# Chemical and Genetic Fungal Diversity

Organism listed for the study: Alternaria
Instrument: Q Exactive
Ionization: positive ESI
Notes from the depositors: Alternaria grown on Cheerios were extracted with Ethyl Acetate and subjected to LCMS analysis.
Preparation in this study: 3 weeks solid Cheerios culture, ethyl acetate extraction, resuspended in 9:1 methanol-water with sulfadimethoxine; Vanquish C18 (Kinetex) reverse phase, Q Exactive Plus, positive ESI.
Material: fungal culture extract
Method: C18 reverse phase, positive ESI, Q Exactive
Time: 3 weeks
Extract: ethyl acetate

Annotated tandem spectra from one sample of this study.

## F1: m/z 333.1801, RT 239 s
Minor | 69.0698 [C5H9+] 95.0853 [C7H11+] 287.1265 [C17H19O4+] 290.1617 [C16H22N2O3+•]
Moderate | 95.0489 [C6H7O+] 315.1213 315.1685 [C18H23N2O3+] 318.1563 [C17H22N2O4+•]
Major | 130.0648 [C9H8N+] 333.1794 [C18H25N2O4+ (precursor)]
-> Likely formula C18H24N2O4 ([M+H]+, ion C18H25N2O4+). Confidence 0.82.

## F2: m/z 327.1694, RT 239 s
Moderate | 110.0961 [C7H12N+] 114.0546 [C5H8NO2+] 146.0596 [C9H8NO+] 158.0960 [C11H12N+] 210.1271 [C15H16N+] 309.1591 [C19H21N2O2+]
Major | 214.1220 [C14H16NO+] 226.1220 [C15H16NO+] 228.1376 [C15H18NO+] 327.1694 [C19H23N2O3+ (precursor)]
-> Likely formula C19H22N2O3 ([M+H]+, ion C19H23N2O3+). Confidence 0.92.

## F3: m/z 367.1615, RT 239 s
Minor | 95.0489 [C6H7O+] 153.0392 185.0291 250.1194 [C15H17NNaO+] 270.0975 279.0731 [C14H12N2NaO3+]
Moderate | 168.0415 [C9H7NNaO+] 297.0837 [C14H14N2NaO4+] 298.0911 [C14H15N2NaO4+•]
Major | 367.1613 [C19H24N2NaO4+ (precursor)]
-> Likely formula C19H24N2O4 ([M+Na]+, ion C19H24N2NaO4+). Confidence 1.00.

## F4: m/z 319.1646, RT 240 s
Moderate | 55.0544 [C4H7+]
Major | 83.0489 [C5H7O+] 85.0646 [C5H9O+] 95.0489 [C6H7O+] 114.0547 [C5H8NO2+] 148.0753 [C9H10NO+] 174.0545 [C10H8NO2+] 242.1169 [C15H16NO2+] 260.1275 [C15H18NO3+] 302.1377 [C17H20NO4+]
-> Likely formula C17H22N2O4 ([M+H]+, ion C17H23N2O4+). Confidence 0.86.

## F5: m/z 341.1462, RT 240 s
Minor | 108.0435 109.0495 184.0728 189.0542 [C11H9O3+] 238.0829 239.0916 255.0733 283.1126
Major | 282.1092 [C15H17NNaO3+] 341.1459 [C17H22N2NaO4+ (precursor)]
-> Likely formula C17H22N2O4 ([M+Na]+, ion C17H22N2NaO4+). Confidence 0.92.
